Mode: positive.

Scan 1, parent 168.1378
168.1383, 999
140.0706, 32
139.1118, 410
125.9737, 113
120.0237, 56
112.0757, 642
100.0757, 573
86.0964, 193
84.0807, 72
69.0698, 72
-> The ion is C10H18NO+. Confidence 0.96. RT 10.5 min.
Annotated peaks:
168.1383 = C10H18NO+ (precursor)
139.1118 = C9H15O+ (loss of CH3N)
112.0757 = C6H10NO+ (loss of C4H8)
100.0757 = C5H10NO+ (loss of C5H8)
86.0964 = C5H12N+ (loss of C5H6O)
84.0807 = C5H10N+ (loss of C5H8O)
69.0698 = C5H9+ (loss of C5H9NO)

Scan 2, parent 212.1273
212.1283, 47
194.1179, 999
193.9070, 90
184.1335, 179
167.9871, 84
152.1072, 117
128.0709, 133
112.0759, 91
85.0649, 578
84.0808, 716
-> C11H18NO3+; most likely C11H17NO3 as [M+H]+. No structure assigned. Confidence 0.77. RT 10.7 min.
Annotated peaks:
212.1283 = C11H18NO3+ (precursor)
194.1179 = C11H16NO2+ (loss of H2O)
184.1335 = C10H18NO2+ (loss of CO)
152.1072 = C9H14NO+ (loss of C2H4O2)
128.0709 = C6H10NO2+ (loss of C5H8O)
112.0759 = C6H10NO+ (loss of C5H8O2)
85.0649 = C5H9O+ (loss of C6H9NO2)
84.0808 = C5H10N+ (loss of C6H8O3)

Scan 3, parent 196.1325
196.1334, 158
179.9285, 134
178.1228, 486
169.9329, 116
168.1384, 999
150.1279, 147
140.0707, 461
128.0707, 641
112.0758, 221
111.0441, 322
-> The ion is C11H18NO2+. Confidence 1.00. RT 10.7 min.
Annotated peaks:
196.1334 = C11H18NO2+ (precursor)
178.1228 = C11H16NO+ (loss of H2O)
168.1384 = C10H18NO+ (loss of CO)
150.1279 = C10H16N+ (loss of CH2O2)
140.0707 = C7H10NO2+ (loss of C4H8)
128.0707 = C6H10NO2+ (loss of C5H8)
112.0758 = C6H10NO+ (loss of C5H8O)
111.0441 = C6H7O2+ (loss of C5H11N)

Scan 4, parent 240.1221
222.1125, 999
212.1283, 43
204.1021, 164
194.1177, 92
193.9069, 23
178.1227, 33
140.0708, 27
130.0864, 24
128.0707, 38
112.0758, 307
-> C12H18NO4+; most likely C12H17NO4 as [M+H]+. No structure assigned. Confidence 0.86. RT 10.8 min.
Annotated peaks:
222.1125 = C12H16NO3+ (loss of H2O)
212.1283 = C11H18NO3+ (loss of CO)
204.1021 = C12H14NO2+ (loss of 2 H2O)
194.1177 = C11H16NO2+ (loss of CH2O2)
112.0758 = C6H10NO+ (loss of C6H8O3)

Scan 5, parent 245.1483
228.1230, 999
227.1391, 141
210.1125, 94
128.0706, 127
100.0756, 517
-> The ion is C11H21N2O4+. Confidence 0.92. RT 11.1 min.
Annotated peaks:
228.1230 = C11H18NO4+ (loss of NH3)
227.1391 = C11H19N2O3+ (loss of H2O)
210.1125 = C11H16NO3+ (loss of H2O + NH3)
128.0706 = C6H10NO2+ (loss of C5H11NO2)
100.0756 = C5H10NO+ (loss of C6H11NO3)

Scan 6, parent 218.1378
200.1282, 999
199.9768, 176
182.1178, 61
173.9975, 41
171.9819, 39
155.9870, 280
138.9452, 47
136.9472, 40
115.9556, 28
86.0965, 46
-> The ion is C10H20NO4+. Confidence 0.98. RT 11.7 min.
Annotated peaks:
200.1282 = C10H18NO3+ (loss of H2O)
182.1178 = C10H16NO2+ (loss of 2 H2O)
86.0965 = C5H12N+ (loss of C5H8O4)

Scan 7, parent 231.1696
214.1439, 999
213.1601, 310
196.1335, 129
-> C11H23N2O3+; most likely C11H22N2O3 as [M+H]+. No structure assigned. Confidence 0.91. RT 12.1 min.
Annotated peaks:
214.1439 = C11H20NO3+ (loss of NH3)
213.1601 = C11H21N2O2+ (loss of H2O)
196.1335 = C11H18NO2+ (loss of H2O + NH3)

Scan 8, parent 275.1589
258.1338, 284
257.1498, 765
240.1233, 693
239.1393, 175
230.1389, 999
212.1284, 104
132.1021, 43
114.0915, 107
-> Best ion formula, uncertain: C12H23N2O5+. Confidence 0.69. RT 12.7 min.
Annotated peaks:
258.1338 = C12H20NO5+ (loss of NH3)
257.1498 = C12H21N2O4+ (loss of H2O)
240.1233 = C12H18NO4+ (loss of H2O + NH3)
239.1393 = C12H19N2O3+ (loss of 2 H2O)
230.1389 = C11H20NO4+ (loss of CH3NO)
212.1284 = C11H18NO3+ (loss of CH5NO2)
132.1021 = C6H14NO2+ (loss of C6H9NO3)
114.0915 = C6H12NO+ (loss of C6H11NO4)

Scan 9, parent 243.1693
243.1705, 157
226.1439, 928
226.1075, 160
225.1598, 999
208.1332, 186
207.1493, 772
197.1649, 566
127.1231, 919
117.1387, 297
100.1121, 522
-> C12H23N2O3+; most likely C12H22N2O3 as [M+H]+. No structure assigned. Confidence 0.78. RT 12.9 min.
Annotated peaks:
243.1705 = C12H23N2O3+ (precursor)
226.1439 = C12H20NO3+ (loss of NH3)
225.1598 = C12H21N2O2+ (loss of H2O)
208.1332 = C12H18NO2+ (loss of H2O + NH3)
207.1493 = C12H19N2O+ (loss of 2 H2O)
197.1649 = C11H21N2O+ (loss of CH2O2)
127.1231 = C7H15N2+ (loss of C5H8O3)
117.1387 = C6H17N2+ (loss of C6H6O3)
100.1121 = C6H14N+ (loss of C6H9NO3)
Chance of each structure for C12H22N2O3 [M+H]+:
NCCCCCCNC(=O)CC=CCC(=O)O (in silico): 0.14
other: 0.86

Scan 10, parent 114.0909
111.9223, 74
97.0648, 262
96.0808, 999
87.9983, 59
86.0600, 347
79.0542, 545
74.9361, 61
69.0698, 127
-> The ion is C6H12NO+. Confidence 1.00. RT 13.0 min.
Annotated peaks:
97.0648 = C6H9O+ (loss of NH3)
96.0808 = C6H10N+ (loss of H2O)
86.0600 = C4H8NO+ (loss of C2H4)
79.0542 = C6H7+ (loss of H2O + NH3)
69.0698 = C5H9+ (loss of CH3NO)

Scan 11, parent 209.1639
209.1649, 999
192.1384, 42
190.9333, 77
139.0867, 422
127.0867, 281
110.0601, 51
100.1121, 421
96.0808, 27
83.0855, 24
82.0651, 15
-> C12H21N2O+; most likely C12H20N2O as [M+H]+. No structure assigned. Confidence 0.92. RT 13.5 min.
Annotated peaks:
209.1649 = C12H21N2O+ (precursor)
192.1384 = C12H18NO+ (loss of NH3)
139.0867 = C7H11N2O+ (loss of C5H10)
127.0867 = C6H11N2O+ (loss of C6H10)
110.0601 = C6H8NO+ (loss of C6H13N)
100.1121 = C6H14N+ (loss of C6H7NO)
96.0808 = C6H10N+ (loss of C6H11NO)
83.0855 = C6H11+ (loss of C6H10N2O)

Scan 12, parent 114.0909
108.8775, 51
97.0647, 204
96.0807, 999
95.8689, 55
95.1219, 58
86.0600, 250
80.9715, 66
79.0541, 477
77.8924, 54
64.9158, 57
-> The ion is C6H12NO+. Confidence 1.00. RT 13.5 min.
Annotated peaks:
97.0647 = C6H9O+ (loss of NH3)
96.0807 = C6H10N+ (loss of H2O)
86.0600 = C4H8NO+ (loss of C2H4)
79.0541 = C6H7+ (loss of H2O + NH3)

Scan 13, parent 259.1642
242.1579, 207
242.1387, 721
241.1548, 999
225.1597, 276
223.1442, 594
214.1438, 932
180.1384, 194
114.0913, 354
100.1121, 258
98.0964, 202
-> C12H23N2O4+; most likely C12H22N2O4 as [M+H]+. No structure assigned. Confidence 0.91. RT 13.7 min.
Annotated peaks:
242.1387 = C12H20NO4+ (loss of NH3)
241.1548 = C12H21N2O3+ (loss of H2O)
223.1442 = C12H19N2O2+ (loss of 2 H2O)
214.1438 = C11H20NO3+ (loss of CH3NO)
180.1384 = C11H18NO+ (loss of CH5NO3)
114.0913 = C6H12NO+ (loss of C6H11NO3)
100.1121 = C6H14N+ (loss of C6H9NO4)
98.0964 = C6H12N+ (loss of C6H11NO4)

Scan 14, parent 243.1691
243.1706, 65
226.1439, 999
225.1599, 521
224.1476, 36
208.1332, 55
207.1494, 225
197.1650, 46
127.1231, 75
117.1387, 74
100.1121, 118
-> C12H23N2O3+; most likely C12H22N2O3 as [M+H]+. No structure assigned. Confidence 0.85. RT 13.8 min.
Annotated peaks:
243.1706 = C12H23N2O3+ (precursor)
226.1439 = C12H20NO3+ (loss of NH3)
225.1599 = C12H21N2O2+ (loss of H2O)
208.1332 = C12H18NO2+ (loss of H2O + NH3)
207.1494 = C12H19N2O+ (loss of 2 H2O)
197.1650 = C11H21N2O+ (loss of CH2O2)
127.1231 = C7H15N2+ (loss of C5H8O3)
117.1387 = C6H17N2+ (loss of C6H6O3)
100.1121 = C6H14N+ (loss of C6H9NO3)
Chance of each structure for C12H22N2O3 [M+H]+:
NCCCCCCNC(=O)CC=CCC(=O)O (in silico): 0.14
other: 0.86

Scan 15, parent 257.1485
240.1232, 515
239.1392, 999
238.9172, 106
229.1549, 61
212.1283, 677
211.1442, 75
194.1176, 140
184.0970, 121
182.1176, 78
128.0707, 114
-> Best ion formula, uncertain: C12H21N2O4+. Confidence 0.84. RT 13.9 min.
Annotated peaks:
240.1232 = C12H18NO4+ (loss of NH3)
239.1392 = C12H19N2O3+ (loss of H2O)
229.1549 = C11H21N2O3+ (loss of CO)
212.1283 = C11H18NO3+ (loss of CH3NO)
211.1442 = C11H19N2O2+ (loss of CH2O2)
194.1176 = C11H16NO2+ (loss of CH5NO2)
184.0970 = C9H14NO3+ (loss of C3H7NO)
182.1176 = C10H16NO2+ (loss of C2H5NO2)
128.0707 = C6H10NO2+ (loss of C6H11NO2)

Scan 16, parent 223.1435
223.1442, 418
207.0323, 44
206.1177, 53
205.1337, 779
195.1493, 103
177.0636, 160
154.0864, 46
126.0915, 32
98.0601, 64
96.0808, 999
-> The ion is C12H19N2O2+. Confidence 0.99. RT 14.0 min.
Annotated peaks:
223.1442 = C12H19N2O2+ (precursor)
206.1177 = C12H16NO2+ (loss of NH3)
205.1337 = C12H17N2O+ (loss of H2O)
195.1493 = C11H19N2O+ (loss of CO)
154.0864 = C8H12NO2+ (loss of C4H7N)
98.0601 = C5H8NO+ (loss of C7H11NO)
96.0808 = C6H10N+ (loss of C6H9NO2)

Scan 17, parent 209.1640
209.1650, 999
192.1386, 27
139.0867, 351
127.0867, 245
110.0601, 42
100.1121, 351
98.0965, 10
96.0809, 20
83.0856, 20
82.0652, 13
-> C12H21N2O+; most likely C12H20N2O as [M+H]+. No structure assigned. Confidence 0.92. RT 14.0 min.
Annotated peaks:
209.1650 = C12H21N2O+ (precursor)
192.1386 = C12H18NO+ (loss of NH3)
139.0867 = C7H11N2O+ (loss of C5H10)
127.0867 = C6H11N2O+ (loss of C6H10)
110.0601 = C6H8NO+ (loss of C6H13N)
100.1121 = C6H14N+ (loss of C6H7NO)
96.0809 = C6H10N+ (loss of C6H11NO)
83.0856 = C6H11+ (loss of C6H10N2O)

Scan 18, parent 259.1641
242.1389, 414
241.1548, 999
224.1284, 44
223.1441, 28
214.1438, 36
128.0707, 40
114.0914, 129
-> C12H23N2O4+; most likely C12H22N2O4 as [M+H]+. No structure assigned. Confidence 0.78. RT 14.8 min.
Annotated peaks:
242.1389 = C12H20NO4+ (loss of NH3)
241.1548 = C12H21N2O3+ (loss of H2O)
224.1284 = C12H18NO3+ (loss of H2O + NH3)
114.0914 = C6H12NO+ (loss of C6H11NO3)

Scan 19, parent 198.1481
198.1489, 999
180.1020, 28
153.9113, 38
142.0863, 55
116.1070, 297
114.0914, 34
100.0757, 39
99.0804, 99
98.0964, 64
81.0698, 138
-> C11H20NO2+; most likely C11H19NO2 as [M+H]+. No structure assigned. Confidence 0.92. RT 15.2 min.
Annotated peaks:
198.1489 = C11H20NO2+ (precursor)
142.0863 = C7H12NO2+ (loss of C4H8)
116.1070 = C6H14NO+ (loss of C5H6O)
114.0914 = C6H12NO+ (loss of C5H8O)
100.0757 = C5H10NO+ (loss of C6H10O)
99.0804 = C6H11O+ (loss of C5H9NO)
98.0964 = C6H12N+ (loss of C5H8O2)
81.0698 = C6H9+ (loss of C5H11NO2)
Chance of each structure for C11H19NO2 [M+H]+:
C=CCCC(=O)NCCCCCC=O (in silico): 0.13
N-(3-hydroxy-2,2-dimethylcyclobutyl)-3-methylbut-2-enamide, CC(C)=CC(=O)NC1CC(O)C1(C)C: 0.09
N-(4-hydroxycyclohexyl)-3-methylbut-2-enamide, CC(C)=CC(=O)NC1CCC(O)CC1: 0.03
other: 0.75

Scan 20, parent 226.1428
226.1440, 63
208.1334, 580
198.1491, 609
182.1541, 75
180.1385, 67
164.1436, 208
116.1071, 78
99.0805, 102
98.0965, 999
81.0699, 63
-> The ion is C12H20NO3+. Confidence 0.99. RT 15.6 min.
Annotated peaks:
226.1440 = C12H20NO3+ (precursor)
208.1334 = C12H18NO2+ (loss of H2O)
198.1491 = C11H20NO2+ (loss of CO)
182.1541 = C11H20NO+ (loss of CO2)
180.1385 = C11H18NO+ (loss of CH2O2)
164.1436 = C11H18N+ (loss of CH2O3)
116.1071 = C6H14NO+ (loss of C6H6O2)
99.0805 = C6H11O+ (loss of C6H9NO2)
98.0965 = C6H12N+ (loss of C6H8O3)
81.0699 = C6H9+ (loss of C6H11NO3)

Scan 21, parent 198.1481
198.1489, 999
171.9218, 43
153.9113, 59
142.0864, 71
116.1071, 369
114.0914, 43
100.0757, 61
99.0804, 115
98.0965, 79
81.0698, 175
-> C11H20NO2+; most likely C11H19NO2 as [M+H]+. No structure assigned. Confidence 0.92. RT 15.7 min.
Annotated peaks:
198.1489 = C11H20NO2+ (precursor)
142.0864 = C7H12NO2+ (loss of C4H8)
116.1071 = C6H14NO+ (loss of C5H6O)
114.0914 = C6H12NO+ (loss of C5H8O)
100.0757 = C5H10NO+ (loss of C6H10O)
99.0804 = C6H11O+ (loss of C5H9NO)
98.0965 = C6H12N+ (loss of C5H8O2)
81.0698 = C6H9+ (loss of C5H11NO2)
Chance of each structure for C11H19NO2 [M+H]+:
C=CCCC(=O)NCCCCCC=O (in silico): 0.13
N-(3-hydroxy-2,2-dimethylcyclobutyl)-3-methylbut-2-enamide, CC(C)=CC(=O)NC1CC(O)C1(C)C: 0.09
N-(4-hydroxycyclohexyl)-3-methylbut-2-enamide, CC(C)=CC(=O)NC1CCC(O)CC1: 0.03
other: 0.75

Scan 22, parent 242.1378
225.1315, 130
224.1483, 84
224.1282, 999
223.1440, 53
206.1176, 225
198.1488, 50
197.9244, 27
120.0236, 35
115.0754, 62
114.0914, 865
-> C12H20NO4+; most likely C12H19NO4 as [M+H]+. No structure assigned. Confidence 0.87. RT 16.3 min.
Annotated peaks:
224.1282 = C12H18NO3+ (loss of H2O)
206.1176 = C12H16NO2+ (loss of 2 H2O)
198.1488 = C11H20NO2+ (loss of CO2)
115.0754 = C6H11O2+ (loss of C6H9NO2)
114.0914 = C6H12NO+ (loss of C6H8O3)

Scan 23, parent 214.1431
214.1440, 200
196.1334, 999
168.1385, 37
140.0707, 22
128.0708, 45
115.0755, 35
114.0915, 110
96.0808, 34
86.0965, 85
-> C11H20NO3+; most likely C11H19NO3 as [M+H]+. No structure assigned. Confidence 0.92. RT 16.6 min.
Annotated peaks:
214.1440 = C11H20NO3+ (precursor)
196.1334 = C11H18NO2+ (loss of H2O)
128.0708 = C6H10NO2+ (loss of C5H10O)
114.0915 = C6H12NO+ (loss of C5H8O2)
86.0965 = C5H12N+ (loss of C6H8O3)
Chance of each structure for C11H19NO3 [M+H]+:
CNC(=O)C1CCC(C)(C(=O)O)C1(C)C: 0.09
CNC(=O)C1(C)CCC(C(=O)O)C1(C)C: 0.04
other: 0.87

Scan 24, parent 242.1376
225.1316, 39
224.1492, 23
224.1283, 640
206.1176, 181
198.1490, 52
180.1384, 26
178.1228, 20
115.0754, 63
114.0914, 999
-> C12H20NO4+; most likely C12H19NO4 as [M+H]+. No structure assigned. Confidence 0.86. RT 16.8 min.
Annotated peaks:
224.1283 = C12H18NO3+ (loss of H2O)
206.1176 = C12H16NO2+ (loss of 2 H2O)
198.1490 = C11H20NO2+ (loss of CO2)
115.0754 = C6H11O2+ (loss of C6H9NO2)
114.0914 = C6H12NO+ (loss of C6H8O3)

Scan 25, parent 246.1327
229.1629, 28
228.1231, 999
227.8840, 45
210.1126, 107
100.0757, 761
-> C11H20NO5+; most likely C11H19NO5 as [M+H]+. No structure assigned. Confidence 0.88. RT 17.0 min.
Annotated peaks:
228.1231 = C11H18NO4+ (loss of H2O)
210.1126 = C11H16NO3+ (loss of 2 H2O)
100.0757 = C5H10NO+ (loss of C6H10O4)

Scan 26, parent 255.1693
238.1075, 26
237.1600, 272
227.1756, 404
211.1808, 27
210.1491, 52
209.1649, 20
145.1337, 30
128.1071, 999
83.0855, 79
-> The ion is C13H23N2O3+. Confidence 0.99. RT 17.0 min.
Annotated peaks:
237.1600 = C13H21N2O2+ (loss of H2O)
227.1756 = C12H23N2O2+ (loss of CO)
210.1491 = C12H20NO2+ (loss of CH3NO)
128.1071 = C7H14NO+ (loss of C6H9NO2)
83.0855 = C6H11+ (loss of C7H12N2O3)

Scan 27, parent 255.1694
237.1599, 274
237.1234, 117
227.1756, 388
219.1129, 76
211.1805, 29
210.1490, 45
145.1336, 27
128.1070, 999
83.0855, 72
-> The ion is C13H23N2O3+. Confidence 0.99. RT 17.6 min.
Annotated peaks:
237.1599 = C13H21N2O2+ (loss of H2O)
227.1756 = C12H23N2O2+ (loss of CO)
210.1490 = C12H20NO2+ (loss of CH3NO)
128.1070 = C7H14NO+ (loss of C6H9NO2)
83.0855 = C6H11+ (loss of C7H12N2O3)

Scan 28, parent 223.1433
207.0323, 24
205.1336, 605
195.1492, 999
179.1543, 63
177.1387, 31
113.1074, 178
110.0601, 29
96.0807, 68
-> The ion is C12H19N2O2+. Confidence 0.98. RT 18.0 min.
Annotated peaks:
205.1336 = C12H17N2O+ (loss of H2O)
195.1492 = C11H19N2O+ (loss of CO)
179.1543 = C11H19N2+ (loss of CO2)
113.1074 = C6H13N2+ (loss of C6H6O2)
96.0807 = C6H10N+ (loss of C6H9NO2)

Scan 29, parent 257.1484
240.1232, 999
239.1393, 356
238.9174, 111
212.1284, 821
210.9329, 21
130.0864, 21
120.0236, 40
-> Best ion formula, uncertain: C12H21N2O4+. Confidence 0.84. RT 18.1 min.
Annotated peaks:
240.1232 = C12H18NO4+ (loss of NH3)
239.1393 = C12H19N2O3+ (loss of H2O)
212.1284 = C11H18NO3+ (loss of CH3NO)

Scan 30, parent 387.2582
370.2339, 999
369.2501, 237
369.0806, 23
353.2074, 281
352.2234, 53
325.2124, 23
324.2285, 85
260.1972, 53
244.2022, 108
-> C18H35N4O5+; most likely C18H34N4O5 as [M+H]+. No structure assigned. Confidence 0.98. RT 18.4 min.
Annotated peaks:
370.2339 = C18H32N3O5+ (loss of NH3)
369.2501 = C18H33N4O4+ (loss of H2O)
352.2234 = C18H30N3O4+ (loss of H2O + NH3)
324.2285 = C17H30N3O3+ (loss of CH5NO2)
260.1972 = C12H26N3O3+ (loss of C6H9NO2)
244.2022 = C12H26N3O2+ (loss of C6H9NO3)

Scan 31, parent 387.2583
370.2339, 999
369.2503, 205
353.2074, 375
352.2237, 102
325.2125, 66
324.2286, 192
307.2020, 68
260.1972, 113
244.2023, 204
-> C18H35N4O5+; most likely C18H34N4O5 as [M+H]+. No structure assigned. Likely class: Carboxylic acids and derivatives. Confidence 0.98. RT 18.8 min.
Annotated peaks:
370.2339 = C18H32N3O5+ (loss of NH3)
369.2503 = C18H33N4O4+ (loss of H2O)
352.2237 = C18H30N3O4+ (loss of H2O + NH3)
325.2125 = C17H29N2O4+ (loss of CH6N2O)
324.2286 = C17H30N3O3+ (loss of CH5NO2)
307.2020 = C17H27N2O3+ (loss of CH8N2O2)
260.1972 = C12H26N3O3+ (loss of C6H9NO2)
244.2023 = C12H26N3O2+ (loss of C6H9NO3)

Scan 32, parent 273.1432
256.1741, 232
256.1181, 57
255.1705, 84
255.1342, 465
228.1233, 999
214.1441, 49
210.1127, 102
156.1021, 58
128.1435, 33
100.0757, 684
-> Best ion formula, uncertain: C12H21N2O5+. Confidence 0.56. RT 19.3 min.
Annotated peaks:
256.1181 = C12H18NO5+ (loss of NH3)
255.1342 = C12H19N2O4+ (loss of H2O)
228.1233 = C11H18NO4+ (loss of CH3NO)
214.1441 = C11H20NO3+ (loss of CHNO2)
210.1127 = C11H16NO3+ (loss of CH5NO2)
156.1021 = C8H14NO2+ (loss of C4H7NO3)
100.0757 = C5H10NO+ (loss of C7H11NO4)

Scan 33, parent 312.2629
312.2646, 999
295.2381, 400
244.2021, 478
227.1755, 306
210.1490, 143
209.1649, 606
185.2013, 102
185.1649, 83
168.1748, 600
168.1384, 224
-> C17H34N3O2+; most likely C17H33N3O2 as [M+H]+. No structure assigned. Confidence 0.86. RT 20.4 min.
Annotated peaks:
312.2646 = C17H34N3O2+ (precursor)
295.2381 = C17H31N2O2+ (loss of NH3)
244.2021 = C12H26N3O2+ (loss of C5H8)
227.1755 = C12H23N2O2+ (loss of C5H11N)
210.1490 = C12H20NO2+ (loss of C5H14N2)
209.1649 = C12H21N2O+ (loss of C5H13NO)
185.2013 = C11H25N2+ (loss of C6H9NO2)
185.1649 = C10H21N2O+ (loss of C7H13NO)
168.1748 = C11H22N+ (loss of C6H12N2O2)
168.1384 = C10H18NO+ (loss of C7H16N2O)

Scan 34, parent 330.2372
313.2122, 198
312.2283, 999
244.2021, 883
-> The ion is C16H32N3O4+. Confidence 0.99. RT 20.7 min.
Annotated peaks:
313.2122 = C16H29N2O4+ (loss of NH3)
312.2283 = C16H30N3O3+ (loss of H2O)
244.2021 = C12H26N3O2+ (loss of C4H6O2)

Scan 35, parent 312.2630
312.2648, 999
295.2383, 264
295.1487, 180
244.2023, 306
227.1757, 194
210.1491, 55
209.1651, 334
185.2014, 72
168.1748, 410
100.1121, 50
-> C17H34N3O2+; most likely C17H33N3O2 as [M+H]+. No structure assigned. Confidence 0.87. RT 21.4 min.
Annotated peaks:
312.2648 = C17H34N3O2+ (precursor)
295.2383 = C17H31N2O2+ (loss of NH3)
244.2023 = C12H26N3O2+ (loss of C5H8)
227.1757 = C12H23N2O2+ (loss of C5H11N)
210.1491 = C12H20NO2+ (loss of C5H14N2)
209.1651 = C12H21N2O+ (loss of C5H13NO)
185.2014 = C11H25N2+ (loss of C6H9NO2)
168.1748 = C11H22N+ (loss of C6H12N2O2)
100.1121 = C6H14N+

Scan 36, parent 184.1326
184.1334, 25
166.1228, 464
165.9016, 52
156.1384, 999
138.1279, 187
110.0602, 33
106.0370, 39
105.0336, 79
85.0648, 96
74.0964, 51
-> C10H18NO2+; most likely C10H17NO2 as [M+H]+. No structure assigned. Confidence 0.76. RT 23.3 min.
Annotated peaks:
184.1334 = C10H18NO2+ (precursor)
166.1228 = C10H16NO+ (loss of H2O)
156.1384 = C9H18NO+ (loss of CO)
138.1279 = C9H16N+ (loss of CH2O2)
85.0648 = C5H9O+ (loss of C5H9NO)
74.0964 = C4H12N+ (loss of C6H6O2)

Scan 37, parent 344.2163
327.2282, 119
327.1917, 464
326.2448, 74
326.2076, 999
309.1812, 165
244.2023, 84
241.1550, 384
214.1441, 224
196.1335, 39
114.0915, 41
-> C16H30N3O5+; most likely C16H29N3O5 as [M+H]+. No structure assigned. Confidence 0.89. RT 23.5 min.
Annotated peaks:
327.1917 = C16H27N2O5+ (loss of NH3)
326.2076 = C16H28N3O4+ (loss of H2O)
309.1812 = C16H25N2O4+ (loss of H2O + NH3)
244.2023 = C12H26N3O2+ (loss of C4H4O3)
241.1550 = C12H21N2O3+ (loss of C4H9NO2)
214.1441 = C11H20NO3+ (loss of C5H10N2O2)
114.0915 = C6H12NO+

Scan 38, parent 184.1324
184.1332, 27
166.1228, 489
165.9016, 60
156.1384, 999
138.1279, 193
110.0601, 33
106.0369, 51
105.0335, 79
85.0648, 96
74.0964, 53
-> C10H18NO2+; most likely C10H17NO2 as [M+H]+. No structure assigned. Confidence 0.76. RT 23.8 min.
Annotated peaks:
184.1332 = C10H18NO2+ (precursor)
166.1228 = C10H16NO+ (loss of H2O)
156.1384 = C9H18NO+ (loss of CO)
138.1279 = C9H16N+ (loss of CH2O2)
85.0648 = C5H9O+ (loss of C5H9NO)
74.0964 = C4H12N+ (loss of C6H6O2)

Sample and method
Source given for the study: environmental samples
Acquired on: LTQ Orbitrap Velos Pro
Treatment: DBNPA biocide
Microcosm type: abiotic
Health: hydraulic fracturing impacted
Material: stream water
Time: day 0
Setting: Alex Branch stream
Study: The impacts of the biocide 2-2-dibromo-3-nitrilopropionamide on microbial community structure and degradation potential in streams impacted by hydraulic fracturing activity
